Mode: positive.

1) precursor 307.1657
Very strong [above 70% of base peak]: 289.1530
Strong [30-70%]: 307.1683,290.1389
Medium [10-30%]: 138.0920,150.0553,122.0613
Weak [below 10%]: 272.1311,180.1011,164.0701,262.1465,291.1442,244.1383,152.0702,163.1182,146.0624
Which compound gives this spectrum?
C16H23N2O4+; most likely C16H22N2O4 as [M+H]+. No structure assigned. (p = 0.73). Elutes at 166 s.
Peak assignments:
  138.0920 C8H12NO+ (loss of C8H11NO3)
  150.0553 C8H8NO2+ (loss of C8H15NO2)
  152.0702 C8H10NO2+ (loss of C8H13NO2)
  164.0701 C9H10NO2+ (loss of C7H13NO2)
  180.1011 C10H14NO2+ (loss of C6H9NO2)
  289.1530 C16H21N2O3+ (loss of H2O)
  290.1389 C16H20NO4+ (loss of NH3)
  307.1683 precursor

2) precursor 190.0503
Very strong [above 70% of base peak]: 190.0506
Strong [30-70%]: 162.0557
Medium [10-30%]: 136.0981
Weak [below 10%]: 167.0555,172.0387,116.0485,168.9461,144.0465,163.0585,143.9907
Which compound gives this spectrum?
C10H8NO3+; most likely C10H7NO3 as [M+H]+. No structure assigned. (p = 0.96). Elutes at 79 s.
Peak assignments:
  116.0485 C8H6N+ (loss of C2H2O3)
  162.0557 C9H8NO2+ (loss of CO)
  172.0387 C10H6NO2+ (loss of H2O)
  190.0506 precursor
Candidates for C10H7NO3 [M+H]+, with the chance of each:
  8-hydroxy-2-quinolinecarboxylic acid, O=C(O)c1ccc2cccc(O)c2n1: 0.14
  (8-hydroxyquinolin-2-yl) formate, O=COc1ccc2cccc(O)c2n1: 0.09
  none of these: 0.77

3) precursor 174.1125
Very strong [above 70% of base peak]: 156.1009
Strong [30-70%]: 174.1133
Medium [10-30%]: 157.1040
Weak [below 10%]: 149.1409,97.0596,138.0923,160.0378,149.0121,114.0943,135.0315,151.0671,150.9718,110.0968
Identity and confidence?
C8H16NO3+; most likely C8H15NO3 as [M+H]+. No structure assigned. (p = 0.94). Elutes at 70 s.
Peak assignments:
  110.0968 C7H12N+ (loss of CH2O2 + H2O)
  156.1009 C8H14NO2+ (loss of H2O)
  174.1133 precursor
Candidates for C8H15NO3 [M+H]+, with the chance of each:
  8-methyl-8-azabicyclo[3.2.1]octane-3,6,7-triol, CN1C2CC(O)CC1C(O)C2O: 0.10
  swainsonine, OC1CN2CCCC(O)C2C1O: 0.08
  none of these: 0.82

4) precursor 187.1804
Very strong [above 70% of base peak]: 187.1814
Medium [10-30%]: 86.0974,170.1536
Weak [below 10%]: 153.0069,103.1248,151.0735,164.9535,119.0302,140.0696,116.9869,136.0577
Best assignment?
C10H23N2O+; most likely C10H22N2O as [M+H]+. No structure assigned. (p = 0.98). Elutes at 66 s.
Peak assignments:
  86.0974 C5H12N+ (loss of C5H11NO)
  170.1536 C10H20NO+ (loss of NH3)
  187.1814 precursor
Candidates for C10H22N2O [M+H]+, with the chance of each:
  C5:0 Cadaverine, CCCCC(=O)NCCCCCN (in silico): 0.12
  none of these: 0.88

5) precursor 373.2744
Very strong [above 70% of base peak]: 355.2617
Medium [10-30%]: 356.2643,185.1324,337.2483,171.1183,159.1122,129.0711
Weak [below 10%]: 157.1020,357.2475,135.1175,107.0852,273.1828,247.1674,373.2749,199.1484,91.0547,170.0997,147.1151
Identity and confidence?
The ion is C24H37O3+. Likely class: Steroids and steroid derivatives. (p = 0.99). Elutes at 208 s.
Peak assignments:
  91.0547 C7H7+
  107.0852 C8H11+
  135.1175 C10H15+
  157.1020 C12H13+
  185.1324 C14H17+ (loss of C10H20O3)
  199.1484 C15H19+ (loss of C9H18O3)
  247.1674 C16H23O2+ (loss of C8H14O)
  273.1828 C18H25O2+ (loss of C6H12O)
  355.2617 C24H35O2+ (loss of H2O)
  373.2749 precursor

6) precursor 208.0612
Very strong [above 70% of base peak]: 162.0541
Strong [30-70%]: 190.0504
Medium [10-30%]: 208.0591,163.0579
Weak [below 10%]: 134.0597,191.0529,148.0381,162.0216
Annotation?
C10H10NO4+; most likely C10H9NO4 as [M+H]+. No structure assigned. (p = 0.97). Elutes at 94 s.
Peak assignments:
  134.0597 C8H8NO+ (loss of C2H2O3)
  148.0381 C8H6NO2+ (loss of C2H4O2)
  162.0541 C9H8NO2+ (loss of CH2O2)
  190.0504 C10H8NO3+ (loss of H2O)
  208.0591 precursor
Candidates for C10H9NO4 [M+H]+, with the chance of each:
  2-(6-hydroxy-2-oxo-1,3-dihydroindol-3-yl)acetic acid, O=C(O)CC1C(=O)Nc2cc(O)ccc21: 0.08
  2-(7-hydroxy-2-oxo-1,3-dihydroindol-3-yl)acetic acid, O=C(O)CC1C(=O)Nc2c(O)cccc21: 0.07
  2-(5-hydroxy-2-oxo-1,3-dihydroindol-3-yl)acetic acid, O=C(O)CC1C(=O)Nc2ccc(O)cc21 (in silico): 0.05
  none of these: 0.80

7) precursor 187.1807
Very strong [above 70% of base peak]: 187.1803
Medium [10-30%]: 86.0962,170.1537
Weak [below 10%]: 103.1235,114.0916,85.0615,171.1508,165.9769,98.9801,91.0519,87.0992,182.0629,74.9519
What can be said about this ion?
C10H23N2O+; most likely C10H22N2O as [M+H]+. No structure assigned. (p = 0.98). Elutes at 63 s.
Peak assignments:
  86.0962 C5H12N+ (loss of C5H11NO)
  103.1235 C5H15N2+ (loss of C5H8O)
  114.0916 C6H12NO+ (loss of C4H11N)
  170.1537 C10H20NO+ (loss of NH3)
  187.1803 precursor

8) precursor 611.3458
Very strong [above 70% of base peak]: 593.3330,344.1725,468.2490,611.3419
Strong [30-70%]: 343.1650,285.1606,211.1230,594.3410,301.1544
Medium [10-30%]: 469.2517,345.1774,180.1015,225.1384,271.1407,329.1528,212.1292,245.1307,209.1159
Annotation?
C33H47N4O7+; most likely C33H46N4O7 as [M+H]+. No structure assigned. Likely class: Tetrapyrroles and derivatives. (p = 0.95). Elutes at 167 s.
Peak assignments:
  180.1015 C10H14NO2+
  211.1230 C14H15N2+
  225.1384 C15H17N2+
  245.1307 C19H17+
  271.1407 C11H19N4O4+
  285.1606 C17H21N2O2+
  301.1544 C17H21N2O3+
  329.1528 C23H21O2+
  343.1650 C19H23N2O4+
  344.1725 C19H24N2O4+•
  468.2490 C26H34N3O5+ (loss of C7H13NO2)
  593.3330 C33H45N4O6+ (loss of H2O)
  594.3410 C33H46N4O6+•
  611.3419 precursor

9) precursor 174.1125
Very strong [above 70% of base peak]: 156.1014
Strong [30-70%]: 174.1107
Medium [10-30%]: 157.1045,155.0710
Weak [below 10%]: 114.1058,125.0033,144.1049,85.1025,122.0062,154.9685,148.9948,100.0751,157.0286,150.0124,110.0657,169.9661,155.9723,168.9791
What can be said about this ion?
C8H16NO3+; most likely C8H15NO3 as [M+H]+. No structure assigned. (p = 0.98). Elutes at 68 s.
Peak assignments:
  100.0751 C5H10NO+ (loss of C3H6O2)
  156.1014 C8H14NO2+ (loss of H2O)
  174.1107 precursor

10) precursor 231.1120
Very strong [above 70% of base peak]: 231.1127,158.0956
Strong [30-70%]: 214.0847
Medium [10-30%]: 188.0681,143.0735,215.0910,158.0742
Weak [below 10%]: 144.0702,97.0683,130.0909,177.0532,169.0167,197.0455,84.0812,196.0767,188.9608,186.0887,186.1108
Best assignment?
The ion is C13H15N2O2+. (p = 0.94). Elutes at 109 s.
Peak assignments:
  84.0812 C5H10N+ (loss of C8H5NO2)
  143.0735 C10H9N+•
  158.0956 C11H12N+ (loss of C2H3NO2)
  196.0767 C13H10NO+ (loss of H2O + NH3)
  214.0847 C13H12NO2+ (loss of NH3)
  231.1127 precursor
Candidates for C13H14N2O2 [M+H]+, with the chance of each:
  Tetrahydroharman-3-carboxylic acid, CC1NC(C(=O)O)Cc2c1[nH]c1ccccc21: 0.16
  none of these: 0.84

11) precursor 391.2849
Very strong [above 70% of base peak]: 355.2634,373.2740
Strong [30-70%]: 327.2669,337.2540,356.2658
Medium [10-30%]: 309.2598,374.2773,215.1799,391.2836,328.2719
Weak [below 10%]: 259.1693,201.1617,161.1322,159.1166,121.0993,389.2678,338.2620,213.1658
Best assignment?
C24H38O4, [M+H]+: 12-Ketolithocholic acid or an isomer (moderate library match). CC(CCC(=O)O)C1CCC2C3CCC4CC(O)CCC4(C)C3CC(=O)C12C. Class: Lipids and lipid-like molecules > Steroids and steroid derivatives. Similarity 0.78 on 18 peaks. Elutes at 224 s.
Peak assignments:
  161.1322 C12H17+
  215.1799 C16H23+ (loss of C8H16O4)
  259.1693 C17H23O2+ (loss of C7H16O2)
  327.2669 C23H35O+ (loss of CH2O2 + H2O)
  337.2540 C24H33O+ (loss of 3 H2O)
  355.2634 C24H35O2+ (loss of 2 H2O)
  373.2740 C24H37O3+ (loss of H2O)
  391.2836 precursor

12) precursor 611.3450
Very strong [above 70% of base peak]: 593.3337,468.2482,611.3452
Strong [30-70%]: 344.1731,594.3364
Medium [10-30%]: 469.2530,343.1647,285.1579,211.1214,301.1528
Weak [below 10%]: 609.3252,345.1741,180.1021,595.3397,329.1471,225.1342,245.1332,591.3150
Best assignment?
C33H47N4O7+; most likely C33H46N4O7 as [M+H]+. No structure assigned. Likely class: Tetrapyrroles and derivatives. (p = 0.97). Elutes at 167 s.
Peak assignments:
  180.1021 C10H14NO2+
  211.1214 C14H15N2+
  245.1332 C19H17+
  285.1579 C17H21N2O2+
  301.1528 C17H21N2O3+
  343.1647 C19H23N2O4+
  468.2482 C26H34N3O5+ (loss of C7H13NO2)
  593.3337 C33H45N4O6+ (loss of H2O)
  611.3452 precursor
